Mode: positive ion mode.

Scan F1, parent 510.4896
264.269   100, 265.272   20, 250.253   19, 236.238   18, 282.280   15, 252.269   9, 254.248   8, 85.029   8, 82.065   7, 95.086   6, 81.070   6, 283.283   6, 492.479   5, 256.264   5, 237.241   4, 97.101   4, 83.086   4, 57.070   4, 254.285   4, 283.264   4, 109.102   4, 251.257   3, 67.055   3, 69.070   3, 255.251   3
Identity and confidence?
Level 3: Cer 18:1;O2/14:0 | C32H63NO3 | [M+H]+. Eluted at 6.8 min.
Peak assignments: 492.479 C32H62NO2+ (H2O lost); 282.280 C18H36NO+; 264.269 C18H34N+; 256.264 C16H34NO+; 254.248 C16H32NO+; 252.269 C17H34N+; 250.253 C17H32N+; 236.238 C16H30N+; 97.101 C7H13+; 95.086 C7H11+; 85.029 C4H5O2+; 82.065 C5H8N+; 81.070 C6H9+

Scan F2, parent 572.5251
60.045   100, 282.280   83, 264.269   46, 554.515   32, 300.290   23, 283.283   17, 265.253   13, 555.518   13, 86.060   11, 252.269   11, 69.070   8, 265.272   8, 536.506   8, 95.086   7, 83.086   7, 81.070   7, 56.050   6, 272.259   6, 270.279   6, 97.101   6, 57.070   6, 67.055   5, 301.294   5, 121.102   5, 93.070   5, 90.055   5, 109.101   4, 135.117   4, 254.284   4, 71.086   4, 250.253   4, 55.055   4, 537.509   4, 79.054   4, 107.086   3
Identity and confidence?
The ion is C34H70NO5+. (p = 1.00). Eluted at 6.8 min.
Peak assignments: 554.515 C34H68NO4+ (H2O lost); 536.506 C34H66NO3+ (2 H2O lost); 300.290 C18H38NO2+; 282.280 C18H36NO+; 272.259 C16H34NO2+; 270.279 C17H36NO+; 265.253 C18H33O+; 264.269 C18H34N+; 252.269 C17H34N+; 121.102 C9H13+; 109.101 C8H13+; 97.101 C7H13+; 95.086 C7H11+; 93.070 C7H9+; 90.055 C3H8NO2+; 86.060 C4H8NO+; 83.086 C6H11+; 81.070 C6H9+; 69.070 C5H9+; 67.055 C5H7+; 60.045 C2H6NO+; 57.070 C4H9+; 56.050 C3H6N+

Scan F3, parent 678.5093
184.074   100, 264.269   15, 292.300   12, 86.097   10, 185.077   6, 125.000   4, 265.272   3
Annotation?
Fragments are those of a phosphatidylcholine. Mass fits PC 28:0, C36H72NO8P, as [M+H]+. Eluted at 6.8 min.
Peak assignments: 292.300 C20H38N+; 264.269 C18H34N+; 184.074 C5H15NO4P+; 125.000 C2H6O4P+; 86.097 C5H12N+

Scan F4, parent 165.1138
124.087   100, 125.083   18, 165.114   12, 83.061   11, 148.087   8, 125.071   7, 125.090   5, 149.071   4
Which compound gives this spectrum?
The ion is C8H13N4+. (p = 1.00). Eluted at 6.8 min.
Peak assignments: 165.114 C8H13N4+ precursor; 148.087 C8H10N3+ (NH3 lost); 125.083 C5H9N4+ (C3H4 lost); 124.087 C6H10N3+ (C2H3N lost); 83.061 C4H7N2+ (C4H6N2 lost)

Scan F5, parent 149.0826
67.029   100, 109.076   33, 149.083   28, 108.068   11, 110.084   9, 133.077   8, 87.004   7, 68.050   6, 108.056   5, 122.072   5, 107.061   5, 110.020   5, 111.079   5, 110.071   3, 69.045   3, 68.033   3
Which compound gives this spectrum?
The ion is C7H9N4+. (p = 0.99). Eluted at 6.8 min.
Candidates for C7H8N4 [M+H]+, with the chance of each: (2,6-dimethylpyrimidin-4-yl)cyanamide, Cc1cc(NC#N)nc(C)n1 0.08; Cc1nc(C)nc(CC#N)n1 (in silico) 0.03; not listed 0.89
Peak assignments: 149.083 C7H9N4+ precursor; 122.072 C6H8N3+ (HCN lost); 109.076 C6H9N2+ (CN2 lost); 108.068 C6H8N2+•; 108.056 C5H6N3+ (C2H3N lost); 107.061 C6H7N2+ (CH2N2 lost); 68.050 C4H6N+ (C3H3N3 lost); 67.029 C3H3N2+ (C4H6N2 lost)

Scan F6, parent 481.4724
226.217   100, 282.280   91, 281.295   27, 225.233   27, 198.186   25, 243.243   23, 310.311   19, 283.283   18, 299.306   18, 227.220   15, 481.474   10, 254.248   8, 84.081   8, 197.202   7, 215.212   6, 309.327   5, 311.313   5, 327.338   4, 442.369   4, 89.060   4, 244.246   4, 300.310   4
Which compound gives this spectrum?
Likely formula C30H60N2O2 ([M+H]+, ion C30H61N2O2+). (p = 0.96). Eluted at 6.8 min.
Candidates for C30H60N2O2 [M+H]+, with the chance of each: CCCCCCCCCCCCCCCC(=O)NCCNC(=O)CCCCCCCCCCC (in silico) 0.18; not listed 0.82
Peak assignments: 481.474 C30H61N2O2+ precursor; 327.338 C20H43N2O+; 310.311 C20H40NO+; 309.327 C20H41N2+; 299.306 C18H39N2O+; 282.280 C18H36NO+; 281.295 C18H37N2+; 254.248 C16H32NO+; 243.243 C14H31N2O+; 226.217 C14H28NO+; 225.233 C14H29N2+; 215.212 C12H27N2O+; 198.186 C12H24NO+; 197.202 C12H25N2+; 84.081 C5H10N+

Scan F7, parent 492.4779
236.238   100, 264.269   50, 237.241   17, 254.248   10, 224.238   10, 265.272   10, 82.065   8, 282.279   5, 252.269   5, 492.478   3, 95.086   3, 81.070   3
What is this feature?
Lipid: Cer 32:1;O2 (C32H63NO3, [M+H-H2O]+). Sum composition; the individual chains are not resolved. Eluted at 6.9 min.
Peak assignments: 492.478 C32H62NO2+ precursor; 282.279 C18H36NO+; 264.269 C18H34N+; 254.248 C16H32NO+; 252.269 C17H34N+; 236.238 C16H30N+; 224.238 C15H30N+; 82.065 C5H8N+

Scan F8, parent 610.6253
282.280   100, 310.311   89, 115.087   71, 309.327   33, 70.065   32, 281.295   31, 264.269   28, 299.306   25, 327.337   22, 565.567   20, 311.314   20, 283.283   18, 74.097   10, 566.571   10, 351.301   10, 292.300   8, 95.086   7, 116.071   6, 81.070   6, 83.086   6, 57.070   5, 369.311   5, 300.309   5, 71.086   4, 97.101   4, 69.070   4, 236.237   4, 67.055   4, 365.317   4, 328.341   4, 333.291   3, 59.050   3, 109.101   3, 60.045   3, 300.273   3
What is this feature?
The ion is C38H80N3O2+. Another ion of the same compound would help confirm this. (p = 0.92). Eluted at 6.9 min.
Peak assignments: 565.567 C36H73N2O2+ (C2H7N lost); 327.337 C20H43N2O+; 310.311 C20H40NO+; 309.327 C20H41N2+; 299.306 C18H39N2O+; 292.300 C20H38N+; 282.280 C18H36NO+; 281.295 C18H37N2+; 264.269 C18H34N+; 116.071 C5H10NO2+; 115.087 C5H11N2O+; 97.101 C7H13+; 95.086 C7H11+; 83.086 C6H11+; 81.070 C6H9+; 74.097 C4H12N+; 71.086 C5H11+; 70.065 C4H8N+; 57.070 C4H9+

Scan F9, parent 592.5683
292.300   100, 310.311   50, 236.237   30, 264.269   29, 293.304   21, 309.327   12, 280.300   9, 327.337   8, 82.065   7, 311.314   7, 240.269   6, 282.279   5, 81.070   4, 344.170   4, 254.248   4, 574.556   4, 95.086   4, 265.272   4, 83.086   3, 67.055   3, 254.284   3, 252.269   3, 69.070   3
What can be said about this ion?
Tentative: Cer 20:1;O2/18:1 (C38H73NO3, [M+H]+). Eluted at 6.9 min.
Peak assignments: 574.556 C38H72NO2+ (H2O lost); 310.311 C20H40NO+; 292.300 C20H38N+; 282.279 C18H36NO+; 280.300 C19H38N+; 264.269 C18H34N+; 252.269 C17H34N+; 95.086 C7H11+

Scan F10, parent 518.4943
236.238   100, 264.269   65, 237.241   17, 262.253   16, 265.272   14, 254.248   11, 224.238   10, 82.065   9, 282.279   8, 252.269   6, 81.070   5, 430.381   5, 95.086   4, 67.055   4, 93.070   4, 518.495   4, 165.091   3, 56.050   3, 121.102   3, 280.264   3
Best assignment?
Fragments are those of a ceramide. Mass fits Cer 34:2;O2, C34H65NO3, as [M+H-H2O]+. Eluted at 6.9 min.
Peak assignments: 518.495 C34H64NO2+ precursor; 282.279 C18H36NO+; 264.269 C18H34N+; 262.253 C18H32N+; 254.248 C16H32NO+; 252.269 C17H34N+; 236.238 C16H30N+; 224.238 C15H30N+; 95.086 C7H11+; 82.065 C5H8N+; 81.070 C6H9+

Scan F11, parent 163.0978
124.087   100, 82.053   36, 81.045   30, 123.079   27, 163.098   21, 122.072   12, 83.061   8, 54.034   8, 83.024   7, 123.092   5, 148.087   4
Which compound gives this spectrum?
The ion is C8H11N4+. (p = 0.94). Eluted at 7.0 min.
Peak assignments: 163.098 C8H11N4+ precursor; 124.087 C6H10N3+ (C2HN lost); 123.092 C7H11N2+ (CN2 lost); 123.079 C6H9N3+•; 122.072 C6H8N3+ (C2H3N lost); 83.061 C4H7N2+ (C4H4N2 lost); 81.045 C4H5N2+ (C4H6N2 lost); 54.034 C3H4N+

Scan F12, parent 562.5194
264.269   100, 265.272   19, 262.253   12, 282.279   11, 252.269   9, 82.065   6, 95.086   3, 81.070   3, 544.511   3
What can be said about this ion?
Cer 18:1;O2/18:2, C36H67NO3, [M+H]+; ceramide by its class-specific fragments. Eluted at 7.0 min.
Peak assignments: 282.279 C18H36NO+; 264.269 C18H34N+; 262.253 C18H32N+; 252.269 C17H34N+; 82.065 C5H8N+

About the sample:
Organism: Mus musculus
Acquired on: Q Exactive
Study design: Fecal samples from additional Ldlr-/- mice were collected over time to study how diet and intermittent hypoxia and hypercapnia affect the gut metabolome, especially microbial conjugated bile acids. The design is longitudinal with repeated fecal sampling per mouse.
Material: feces
Study: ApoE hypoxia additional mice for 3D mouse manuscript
Keywords: bile acids, murine
Accession: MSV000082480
